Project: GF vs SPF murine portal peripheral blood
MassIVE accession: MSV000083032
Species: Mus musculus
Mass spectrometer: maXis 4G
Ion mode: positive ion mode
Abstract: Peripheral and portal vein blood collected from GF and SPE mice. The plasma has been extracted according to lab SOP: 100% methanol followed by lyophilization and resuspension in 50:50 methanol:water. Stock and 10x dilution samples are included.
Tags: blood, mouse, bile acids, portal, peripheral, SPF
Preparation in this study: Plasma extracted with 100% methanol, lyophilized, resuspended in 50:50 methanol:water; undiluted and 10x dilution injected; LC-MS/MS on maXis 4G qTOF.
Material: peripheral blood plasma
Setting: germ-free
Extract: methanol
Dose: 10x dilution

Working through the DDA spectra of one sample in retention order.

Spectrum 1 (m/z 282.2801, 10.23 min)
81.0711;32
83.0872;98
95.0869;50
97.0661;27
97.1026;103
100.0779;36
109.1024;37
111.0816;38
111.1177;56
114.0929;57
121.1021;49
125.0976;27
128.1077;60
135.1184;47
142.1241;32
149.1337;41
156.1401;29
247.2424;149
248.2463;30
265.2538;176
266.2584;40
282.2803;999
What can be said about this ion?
Ion formula C18H36NO+; adduct and structure open. Class: Fatty Acyls.
Assigned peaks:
- m/z 81.0711 C6H9+
- m/z 95.0869 C7H11+ loss of C11H25NO
- m/z 97.0661 C6H9O+ loss of C12H27N
- m/z 97.1026 C7H13+ loss of C11H23NO
- m/z 109.1024 C8H13+ loss of C10H23NO
- m/z 111.0816 C7H11O+ loss of C11H25N
- m/z 111.1177 C8H15+ loss of C10H21NO
- m/z 114.0929 C6H12NO+ loss of C12H24
- m/z 121.1021 C9H13+ loss of C9H23NO
- m/z 125.0976 C8H13O+ loss of C10H23N
- m/z 128.1077 C7H14NO+ loss of C11H22
- m/z 135.1184 C10H15+ loss of C8H21NO
- m/z 142.1241 C8H16NO+ loss of C10H20
- m/z 149.1337 C11H17+ loss of C7H19NO
- m/z 156.1401 C9H18NO+ loss of C9H18
- m/z 247.2424 C18H31+ loss of H2O + NH3
- m/z 265.2538 C18H33O+ loss of NH3
- m/z 282.2803 C18H36NO+ precursor

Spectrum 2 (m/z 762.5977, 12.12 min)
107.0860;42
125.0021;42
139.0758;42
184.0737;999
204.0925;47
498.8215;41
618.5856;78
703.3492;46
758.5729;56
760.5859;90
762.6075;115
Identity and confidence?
[M+H]+ of PC 34:0, C42H84NO8P (rule-based lipid annotation).
Assigned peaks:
- m/z 107.0860 C8H11+
- m/z 139.0758 C8H11O2+
- m/z 184.0737 C5H15NO4P+
- m/z 618.5856 C40H76NO3+ loss of C2H9O5P
- m/z 762.6075 C42H85NO8P+ precursor

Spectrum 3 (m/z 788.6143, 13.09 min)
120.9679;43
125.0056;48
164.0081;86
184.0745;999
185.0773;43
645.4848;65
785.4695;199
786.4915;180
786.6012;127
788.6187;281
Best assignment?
Level 3: PC 36:1 | C44H86NO8P | [M+H]+.
Assigned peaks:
- m/z 184.0745 C5H15NO4P+
- m/z 788.6187 C44H87NO8P+ precursor
